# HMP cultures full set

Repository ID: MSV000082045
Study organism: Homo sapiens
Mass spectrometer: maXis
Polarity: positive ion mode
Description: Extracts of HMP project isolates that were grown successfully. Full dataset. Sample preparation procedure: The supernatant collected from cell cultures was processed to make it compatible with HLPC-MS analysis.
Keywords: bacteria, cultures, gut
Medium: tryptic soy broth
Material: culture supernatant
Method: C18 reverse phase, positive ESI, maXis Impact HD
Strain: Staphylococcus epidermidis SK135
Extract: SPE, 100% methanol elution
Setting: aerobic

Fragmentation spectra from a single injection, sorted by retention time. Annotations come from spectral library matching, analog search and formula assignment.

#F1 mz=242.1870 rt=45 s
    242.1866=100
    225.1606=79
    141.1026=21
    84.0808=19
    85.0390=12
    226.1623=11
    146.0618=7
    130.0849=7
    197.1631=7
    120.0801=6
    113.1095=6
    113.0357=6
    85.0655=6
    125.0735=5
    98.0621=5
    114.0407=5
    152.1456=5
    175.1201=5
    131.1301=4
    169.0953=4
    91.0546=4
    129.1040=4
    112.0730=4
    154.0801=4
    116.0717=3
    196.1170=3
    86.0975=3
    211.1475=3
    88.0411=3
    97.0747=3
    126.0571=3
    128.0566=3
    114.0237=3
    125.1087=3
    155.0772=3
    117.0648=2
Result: Ion formula probably C12H24N3O2+. Confidence 0.74.
Peak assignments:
- 242.1866 precursor
- 225.1606 C12H21N2O2+ (NH3 lost)
- 197.1631 C11H21N2O+ (CH3NO lost)
- 169.0953 C8H13N2O2+ (C4H11N lost)
- 141.1026 C7H13N2O+
- 130.0849 C6H12NO2+
- 120.0801 C8H10N+
- 91.0546 C7H7+
- 85.0655 C5H9O+
- 85.0390 C3H5N2O+
- 84.0808 C5H10N+

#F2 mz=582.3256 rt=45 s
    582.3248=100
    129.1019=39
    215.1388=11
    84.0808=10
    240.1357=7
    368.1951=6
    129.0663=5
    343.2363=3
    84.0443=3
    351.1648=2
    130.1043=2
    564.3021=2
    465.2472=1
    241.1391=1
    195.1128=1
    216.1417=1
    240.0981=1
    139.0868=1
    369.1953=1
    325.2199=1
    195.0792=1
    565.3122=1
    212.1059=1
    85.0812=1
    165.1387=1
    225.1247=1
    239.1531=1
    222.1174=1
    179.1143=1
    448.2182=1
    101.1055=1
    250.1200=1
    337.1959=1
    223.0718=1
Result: C26H44N7O8+; most likely C26H43N7O8 as [M+H]+. No structure assigned. Likely class: Polypeptides. Confidence 0.99.
Peak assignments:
- 582.3248 precursor
- 351.1648 C16H23N4O5+
- 343.2363 C21H31N2O2+
- 215.1388 C10H19N2O3+
- 129.1019 C6H13N2O+
- 129.0663 C5H9N2O2+
- 84.0808 C5H10N+
- 84.0443 C4H6NO+

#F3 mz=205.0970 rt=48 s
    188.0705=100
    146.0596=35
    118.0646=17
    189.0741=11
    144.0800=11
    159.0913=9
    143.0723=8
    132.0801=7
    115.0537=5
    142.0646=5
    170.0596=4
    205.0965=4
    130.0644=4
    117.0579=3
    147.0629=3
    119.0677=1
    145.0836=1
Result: Neutral formula C11H12N2O2 ([M+H]+); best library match Tryptophan, SMILES NC(Cc1c[nH]c2ccccc12)C(=O)O. The isomer O=C(O)CNCc1c[nH]c2ccccc12 fits about as well. Compound class: Organoheterocyclic compounds / Indoles and derivatives.
Peak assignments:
- 205.0965 precursor
- 188.0705 C11H10NO2+ (NH3 lost)
- 170.0596 C11H8NO+ (H2O + NH3 lost)
- 159.0913 C10H11N2+ (CH2O2 lost)
- 146.0596 C9H8NO+ (C2H5NO lost)
- 144.0800 C10H10N+ (CH3NO2 lost)
- 142.0646 C10H8N+ (CH5NO2 lost)
- 132.0801 C9H10N+ (C2H3NO2 lost)
- 130.0644 C9H8N+ (C2H5NO2 lost)
- 118.0646 C8H8N+ (C3H5NO2 lost)
- 115.0537 C9H7+ (C2H6N2O2 lost)

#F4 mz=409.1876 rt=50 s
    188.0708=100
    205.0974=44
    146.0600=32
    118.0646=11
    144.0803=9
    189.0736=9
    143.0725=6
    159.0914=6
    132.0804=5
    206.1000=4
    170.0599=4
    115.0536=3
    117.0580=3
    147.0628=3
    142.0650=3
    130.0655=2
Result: Composition C22H25N4O4+; not identified further. Likely class: Indoles and derivatives. Confidence 0.99.
Chance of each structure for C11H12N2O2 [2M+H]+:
- Tryptophan, NC(Cc1c[nH]c2ccccc12)C(=O)O, p=0.30
- not listed, p=0.70
Peak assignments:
- 205.0974 C11H13N2O2+
- 188.0708 C11H10NO2+
- 159.0914 C10H11N2+
- 146.0600 C9H8NO+
- 144.0803 C10H10N+
- 132.0804 C9H10N+
- 118.0646 C8H8N+

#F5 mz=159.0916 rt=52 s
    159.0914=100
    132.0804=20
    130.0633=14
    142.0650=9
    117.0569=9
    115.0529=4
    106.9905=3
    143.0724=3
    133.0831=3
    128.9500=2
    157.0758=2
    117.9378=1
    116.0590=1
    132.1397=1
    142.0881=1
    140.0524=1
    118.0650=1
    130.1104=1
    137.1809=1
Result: C10H11N2+; most likely C10H10N2 as [M+H]+. No structure assigned. Likely class: Indoles and derivatives. Confidence 0.91.
Chance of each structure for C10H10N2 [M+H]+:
- 1,2,3,4-tetrahydropyrrolo[2,3-b]indole, c1ccc2c3c([nH]c2c1)NCC3, p=0.39
- 3-(aziridin-2-yl)-1H-indole, c1ccc2c(C3CN3)c[nH]c2c1, p=0.10
- 2-(1H-indol-3-yl)ethanimine, N=CCc1c[nH]c2ccccc12, p=0.06
- not listed, p=0.45
Peak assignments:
- 159.0914 precursor
- 143.0724 C10H9N+•
- 142.0650 C10H8N+ (NH3 lost)
- 132.0804 C9H10N+ (HCN lost)
- 118.0650 C8H8N+ (C2H3N lost)
- 117.0569 C8H7N+•
- 115.0529 C9H7+ (CH4N2 lost)

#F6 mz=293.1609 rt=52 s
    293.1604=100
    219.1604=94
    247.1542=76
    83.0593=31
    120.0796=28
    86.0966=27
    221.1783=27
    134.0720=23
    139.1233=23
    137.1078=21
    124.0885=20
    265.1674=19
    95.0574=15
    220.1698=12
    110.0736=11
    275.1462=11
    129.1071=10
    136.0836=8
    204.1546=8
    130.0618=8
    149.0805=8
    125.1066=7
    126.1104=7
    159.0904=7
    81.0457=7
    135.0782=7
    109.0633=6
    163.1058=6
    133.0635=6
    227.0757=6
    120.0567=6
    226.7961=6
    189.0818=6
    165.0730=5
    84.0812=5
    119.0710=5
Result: Composition C14H21N4O3+; not identified further. Likely class: Carboxylic acids and derivatives. Confidence 0.99.
Chance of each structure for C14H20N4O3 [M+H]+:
- CC(C)CC1NC=CN(C(Cc2cnc[nH]2)C(=O)O)C1=O (in silico), p=0.10
- not listed, p=0.90
Peak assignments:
- 293.1604 precursor
- 247.1542 C13H19N4O+ (CH2O2 lost)
- 219.1604 C12H19N4+ (C2H2O3 lost)
- 159.0904 C10H11N2+
- 149.0805 C7H9N4+
- 139.1233 C8H15N2+
- 137.1078 C8H13N2+
- 133.0635 C9H9O+
- 125.1066 C7H13N2+
- 120.0796 C8H10N+
- 119.0710 C5H11O3+
- 86.0966 C5H12N+
- 84.0812 C5H10N+
- 83.0593 C4H7N2+
- 81.0457 C4H5N2+

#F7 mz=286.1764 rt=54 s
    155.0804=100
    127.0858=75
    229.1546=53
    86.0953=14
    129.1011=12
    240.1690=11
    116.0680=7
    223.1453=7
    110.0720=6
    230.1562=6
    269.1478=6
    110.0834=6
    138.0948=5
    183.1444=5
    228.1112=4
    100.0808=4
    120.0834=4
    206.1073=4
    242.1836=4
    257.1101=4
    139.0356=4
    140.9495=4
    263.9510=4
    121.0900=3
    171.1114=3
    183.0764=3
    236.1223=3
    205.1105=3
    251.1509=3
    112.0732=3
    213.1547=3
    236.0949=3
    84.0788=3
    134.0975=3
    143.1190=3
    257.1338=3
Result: C13H24N3O4+; most likely C13H23N3O4 as [M+H]+. No structure assigned. Likely class: Polypeptides. Confidence 0.94.
Chance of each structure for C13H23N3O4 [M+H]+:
- Gly-Pro-Ile, CCC(C)C(NC(=O)C1CCCN1C(=O)CN)C(=O)O, p=0.20
- Gly-Pro-Leu, CC(C)CC(NC(=O)C1CCCN1C(=O)CN)C(=O)O, p=0.17
- not listed, p=0.63
Peak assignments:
- 269.1478 C13H21N2O4+ (NH3 lost)
- 240.1690 C12H22N3O2+ (CH2O2 lost)
- 229.1546 C11H21N2O3+ (C2H3NO lost)
- 155.0804 C7H11N2O2+
- 129.1011 C6H13N2O+
- 127.0858 C6H11N2O+
- 86.0953 C5H12N+

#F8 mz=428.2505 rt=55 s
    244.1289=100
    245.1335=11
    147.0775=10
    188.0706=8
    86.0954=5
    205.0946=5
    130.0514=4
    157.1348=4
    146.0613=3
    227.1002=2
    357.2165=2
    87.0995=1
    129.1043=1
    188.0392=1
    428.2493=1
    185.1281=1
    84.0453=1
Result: C19H34N5O6+; most likely C19H33N5O6 as [M+H]+. No structure assigned. Likely class: Polypeptides. Confidence 0.96.
Chance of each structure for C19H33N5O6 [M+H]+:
- CC(C)CC(NC(=O)C(C)N)C(=O)N1CCCC1C(=O)NC(CCC(N)=O)C(=O)O (in silico), p=0.13
- CCC(C)C(NC(=O)C(C)N)C(=O)N1CCCC1C(=O)NC(CCC(N)=O)C(=O)O (in silico), p=0.08
- not listed, p=0.79
Peak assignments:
- 428.2493 precursor
- 244.1289 C10H18N3O4+
- 188.0706 C11H10NO2+
- 147.0775 C8H9N3+•
- 86.0954 C5H12N+

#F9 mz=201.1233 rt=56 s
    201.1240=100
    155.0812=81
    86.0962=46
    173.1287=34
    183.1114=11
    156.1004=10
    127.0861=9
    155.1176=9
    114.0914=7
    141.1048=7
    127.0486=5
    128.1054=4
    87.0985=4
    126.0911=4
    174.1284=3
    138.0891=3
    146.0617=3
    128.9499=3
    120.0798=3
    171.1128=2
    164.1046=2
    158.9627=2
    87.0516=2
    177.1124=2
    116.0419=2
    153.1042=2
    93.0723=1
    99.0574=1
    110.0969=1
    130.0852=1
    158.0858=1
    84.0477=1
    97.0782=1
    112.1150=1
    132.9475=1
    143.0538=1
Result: Composition C9H17N2O3+; not identified further. Likely class: Carboxylic acids and derivatives. Confidence 1.00.
Peak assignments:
- 201.1240 precursor
- 183.1114 C9H15N2O2+ (H2O lost)
- 173.1287 C8H17N2O2+ (CO lost)
- 156.1004 C8H14NO2+ (CH3NO lost)
- 155.1176 C8H15N2O+ (CH2O2 lost)
- 155.0812 C7H11N2O2+ (C2H6O lost)
- 128.1054 C7H14NO+ (C2H3NO2 lost)
- 127.0861 C6H11N2O+ (C3H6O2 lost)
- 126.0911 C7H12NO+ (C2H5NO2 lost)
- 114.0914 C6H12NO+ (C3H5NO2 lost)
- 86.0962 C5H12N+

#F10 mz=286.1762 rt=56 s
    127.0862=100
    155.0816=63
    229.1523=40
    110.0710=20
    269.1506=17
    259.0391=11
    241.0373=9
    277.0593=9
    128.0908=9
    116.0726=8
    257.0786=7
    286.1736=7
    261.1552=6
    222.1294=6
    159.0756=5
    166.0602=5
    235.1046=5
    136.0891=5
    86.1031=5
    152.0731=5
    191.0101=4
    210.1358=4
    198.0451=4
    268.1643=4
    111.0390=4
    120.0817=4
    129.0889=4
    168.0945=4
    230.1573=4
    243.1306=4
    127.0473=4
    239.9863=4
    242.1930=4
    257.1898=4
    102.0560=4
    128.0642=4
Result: C13H24N3O4+; most likely C13H23N3O4 as [M+H]+. No structure assigned. Likely class: Carboxylic acids and derivatives. Confidence 0.93.
Chance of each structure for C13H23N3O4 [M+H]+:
- Gly-Pro-Leu, CC(C)CC(NC(=O)C1CCCN1C(=O)CN)C(=O)O, p=0.20
- Gly-Pro-Ile, CCC(C)C(NC(=O)C1CCCN1C(=O)CN)C(=O)O, p=0.14
- not listed, p=0.66
Peak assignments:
- 286.1736 precursor
- 269.1506 C13H21N2O4+ (NH3 lost)
- 268.1643 C13H22N3O3+ (H2O lost)
- 229.1523 C11H21N2O3+ (C2H3NO lost)
- 159.0756 C6H11N2O3+
- 155.0816 C7H11N2O2+
- 127.0862 C6H11N2O+
- 110.0710 C5H8N3+

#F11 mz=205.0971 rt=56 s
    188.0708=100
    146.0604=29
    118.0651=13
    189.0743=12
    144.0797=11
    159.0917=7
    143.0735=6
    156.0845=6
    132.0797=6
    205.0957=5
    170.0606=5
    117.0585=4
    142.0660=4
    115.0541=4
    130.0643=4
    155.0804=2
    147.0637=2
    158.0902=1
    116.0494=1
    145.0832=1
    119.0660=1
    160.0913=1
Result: [M+H]+, C11H12N2O2, NC(Cc1c[nH]c2ccccc12)C(=O)O, Tryptophan [level 2] Alternative with the same formula: O=C(O)CNCc1c[nH]c2ccccc12. (Indoles and derivatives).
Peak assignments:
- 205.0957 precursor
- 188.0708 C11H10NO2+ (NH3 lost)
- 170.0606 C11H8NO+ (H2O + NH3 lost)
- 159.0917 C10H11N2+ (CH2O2 lost)
- 146.0604 C9H8NO+ (C2H5NO lost)
- 144.0797 C10H10N+ (CH3NO2 lost)
- 132.0797 C9H10N+ (C2H3NO2 lost)
- 130.0643 C9H8N+ (C2H5NO2 lost)
- 118.0651 C8H8N+ (C3H5NO2 lost)
- 115.0541 C9H7+ (C2H6N2O2 lost)

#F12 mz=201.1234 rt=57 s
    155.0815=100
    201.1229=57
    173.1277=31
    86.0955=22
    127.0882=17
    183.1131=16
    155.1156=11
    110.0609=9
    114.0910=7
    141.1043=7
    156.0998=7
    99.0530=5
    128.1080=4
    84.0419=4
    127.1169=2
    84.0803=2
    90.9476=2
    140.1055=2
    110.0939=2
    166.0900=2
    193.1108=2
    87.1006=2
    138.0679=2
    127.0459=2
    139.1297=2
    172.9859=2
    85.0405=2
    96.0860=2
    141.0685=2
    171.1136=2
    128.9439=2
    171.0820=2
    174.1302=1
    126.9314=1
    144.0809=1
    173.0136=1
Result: C9H17N2O3+; most likely C9H16N2O3 as [M+H]+. No structure assigned. Likely class: Carboxylic acids and derivatives. Confidence 0.97.
Chance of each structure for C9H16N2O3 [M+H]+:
- CC(C)CC1N=C(O)C(CO)N=C1O, p=0.32
- Cyclo-(Ile-Ser), CCC(C)C1NC(=O)C(CO)NC1=O, p=0.15
- 1,3-diethyl-6-(hydroxymethyl)piperazine-2,5-dione, CCC1NC(=O)C(CO)N(CC)C1=O, p=0.06
- not listed, p=0.47
Peak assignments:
- 201.1229 precursor
- 183.1131 C9H15N2O2+ (H2O lost)
- 173.1277 C8H17N2O2+ (CO lost)
- 155.0815 C7H11N2O2+ (C2H6O lost)
- 114.0910 C6H12NO+ (C3H5NO2 lost)
- 110.0609 C6H8NO+ (C3H9NO2 lost)
- 86.0955 C5H12N+

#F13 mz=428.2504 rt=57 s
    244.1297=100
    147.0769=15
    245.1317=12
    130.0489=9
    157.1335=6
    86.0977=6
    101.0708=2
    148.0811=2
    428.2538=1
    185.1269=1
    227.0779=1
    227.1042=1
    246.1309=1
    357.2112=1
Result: C19H34N5O6+; most likely C19H33N5O6 as [M+H]+. No structure assigned. Likely class: Polypeptides. Confidence 1.00.
Chance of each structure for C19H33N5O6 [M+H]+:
- CCC(C)C(NC(=O)C(C)N)C(=O)N1CCCC1C(=O)NC(CCC(N)=O)C(=O)O (in silico), p=0.14
- CC(C)CC(NC(=O)C(C)N)C(=O)N1CCCC1C(=O)NC(CCC(N)=O)C(=O)O (in silico), p=0.09
- not listed, p=0.77
Peak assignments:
- 428.2538 precursor
- 157.1335 C8H17N2O+
- 147.0769 C5H11N2O3+
- 130.0489 C5H8NO3+

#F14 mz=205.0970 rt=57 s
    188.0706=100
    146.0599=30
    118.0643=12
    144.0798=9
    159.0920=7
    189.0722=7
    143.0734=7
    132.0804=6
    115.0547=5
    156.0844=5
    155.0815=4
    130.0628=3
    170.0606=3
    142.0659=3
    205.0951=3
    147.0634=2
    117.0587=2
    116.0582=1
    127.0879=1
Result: Tryptophan, C11H12N2O2, [M+H]+, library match (level 2). SMILES NC(Cc1c[nH]c2ccccc12)C(=O)O Could also be O=C(O)CNCc1c[nH]c2ccccc12. Class: Indoles and derivatives.
Peak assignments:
- 205.0951 precursor
- 188.0706 C11H10NO2+ (NH3 lost)
- 170.0606 C11H8NO+ (H2O + NH3 lost)
- 159.0920 C10H11N2+ (CH2O2 lost)
- 146.0599 C9H8NO+ (C2H5NO lost)
- 144.0798 C10H10N+ (CH3NO2 lost)
- 142.0659 C10H8N+ (CH5NO2 lost)
- 132.0804 C9H10N+ (C2H3NO2 lost)
- 118.0643 C8H8N+ (C3H5NO2 lost)
- 115.0547 C9H7+ (C2H6N2O2 lost)

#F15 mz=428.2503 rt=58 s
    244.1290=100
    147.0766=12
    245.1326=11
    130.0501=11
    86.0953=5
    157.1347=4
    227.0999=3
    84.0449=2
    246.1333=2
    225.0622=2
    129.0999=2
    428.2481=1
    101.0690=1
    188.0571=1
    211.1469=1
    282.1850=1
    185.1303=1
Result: C19H34N5O6+; most likely C19H33N5O6 as [M+H]+. No structure assigned. Likely class: Polypeptides. Confidence 1.00.
Chance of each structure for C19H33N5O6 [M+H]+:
- CCC(C)C(NC(=O)C(C)N)C(=O)N1CCCC1C(=O)NC(CCC(N)=O)C(=O)O (in silico), p=0.14
- CC(C)CC(NC(=O)C(C)N)C(=O)N1CCCC1C(=O)NC(CCC(N)=O)C(=O)O (in silico), p=0.09
- not listed, p=0.77
Peak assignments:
- 428.2481 precursor
- 244.1290 C10H18N3O4+
- 147.0766 C5H11N2O3+
- 130.0501 C5H8NO3+
- 86.0953 C5H12N+

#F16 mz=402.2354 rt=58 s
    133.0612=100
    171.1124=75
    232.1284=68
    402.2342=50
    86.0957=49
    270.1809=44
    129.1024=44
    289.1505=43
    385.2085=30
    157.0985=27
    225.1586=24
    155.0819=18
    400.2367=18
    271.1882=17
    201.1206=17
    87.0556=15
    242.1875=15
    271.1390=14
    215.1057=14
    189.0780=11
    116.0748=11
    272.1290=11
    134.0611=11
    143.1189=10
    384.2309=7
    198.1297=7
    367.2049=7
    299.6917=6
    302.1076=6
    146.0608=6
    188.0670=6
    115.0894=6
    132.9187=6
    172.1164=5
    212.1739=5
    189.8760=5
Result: C17H32N5O6+; most likely C17H31N5O6 as [M+H]+. No structure assigned. Likely class: Polypeptides. Confidence 0.97.
Chance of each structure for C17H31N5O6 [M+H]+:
- CCC(C)C(N)C(=O)NCC(=O)NC(C(=O)NC(CC(N)=O)C(=O)O)C(C)C (in silico), p=0.07
- CC(C)CC(N)C(=O)NCC(=O)NC(C(=O)NC(CC(N)=O)C(=O)O)C(C)C (in silico), p=0.05
- not listed, p=0.88
Peak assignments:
- 402.2342 precursor
- 385.2085 C17H29N4O6+ (NH3 lost)
- 302.1076 C10H16N5O6+
- 289.1505 C11H21N4O5+
- 271.1390 C11H19N4O4+
- 270.1809 C13H24N3O3+
- 232.1284 C9H18N3O4+
- 225.1586 C12H21N2O2+
- 215.1057 C14H15O2+
- 212.1739 C11H22N3O+
- 188.0670 C6H10N3O4+
- 171.1124 C8H15N2O2+
- 155.0819 C7H11N2O2+
- 146.0608 C9H8NO+
- 133.0612 C4H9N2O3+
- 129.1024 C6H13N2O+
- 87.0556 C3H7N2O+
- 86.0957 C5H12N+

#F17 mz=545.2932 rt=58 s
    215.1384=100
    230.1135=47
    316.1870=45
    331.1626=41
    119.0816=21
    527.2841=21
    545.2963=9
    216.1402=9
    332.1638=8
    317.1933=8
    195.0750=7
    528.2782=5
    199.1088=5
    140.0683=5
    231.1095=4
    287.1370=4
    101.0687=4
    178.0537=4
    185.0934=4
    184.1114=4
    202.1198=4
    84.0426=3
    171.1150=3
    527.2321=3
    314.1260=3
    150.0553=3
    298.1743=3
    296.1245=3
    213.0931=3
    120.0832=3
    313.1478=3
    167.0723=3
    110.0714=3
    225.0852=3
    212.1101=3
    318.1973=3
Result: C23H41N6O9+; most likely C23H40N6O9 as [M+H]+. No structure assigned. Likely class: Carboxylic acids and derivatives. Confidence 0.96.
Chance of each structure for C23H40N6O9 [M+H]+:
- CC(C)C(NC(=O)C1CCCN1C(=O)C(NC(=O)C(CCC(N)=O)NC(=O)C(N)C(C)O)C(C)O)C(=O)O (in silico), p=0.22
- not listed, p=0.78
Peak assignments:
- 545.2963 precursor
- 527.2841 C23H39N6O8+ (H2O lost)
- 316.1870 C14H26N3O5+
- 287.1370 C16H19N2O3+
- 230.1135 C9H16N3O4+
- 215.1384 C10H19N2O3+
- 195.0750 C9H11N2O3+
- 119.0816 C4H11N2O2+

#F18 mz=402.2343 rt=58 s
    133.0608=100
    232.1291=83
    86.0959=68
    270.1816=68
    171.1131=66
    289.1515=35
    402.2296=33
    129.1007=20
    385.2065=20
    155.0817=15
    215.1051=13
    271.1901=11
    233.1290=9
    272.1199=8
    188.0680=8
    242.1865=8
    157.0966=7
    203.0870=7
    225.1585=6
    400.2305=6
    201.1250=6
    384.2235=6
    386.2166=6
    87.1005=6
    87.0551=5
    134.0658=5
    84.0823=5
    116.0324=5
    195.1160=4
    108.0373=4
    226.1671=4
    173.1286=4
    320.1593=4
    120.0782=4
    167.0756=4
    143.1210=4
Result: C17H32N5O6+; most likely C17H31N5O6 as [M+H]+. No structure assigned. Likely class: Polypeptides. Confidence 0.98.
Chance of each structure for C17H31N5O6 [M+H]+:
- CCC(C)C(N)C(=O)NCC(=O)NC(C(=O)NC(CC(N)=O)C(=O)O)C(C)C (in silico), p=0.07
- CC(C)CC(N)C(=O)NCC(=O)NC(C(=O)NC(CC(N)=O)C(=O)O)C(C)C (in silico), p=0.05
- not listed, p=0.88
Peak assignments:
- 402.2296 precursor
- 385.2065 C17H29N4O6+ (NH3 lost)
- 384.2235 C17H30N5O5+ (H2O lost)
- 320.1593 C16H22N3O4+ (CH10N2O2 lost)
- 242.1865 C12H24N3O2+
- 232.1291 C9H18N3O4+
- 225.1585 C12H21N2O2+
- 215.1051 C14H15O2+
- 173.1286 C8H17N2O2+
- 171.1131 C8H15N2O2+
- 157.0966 C7H13N2O2+
- 155.0817 C7H11N2O2+
- 133.0608 C4H9N2O3+
- 87.0551 C3H7N2O+
- 86.0959 C5H12N+
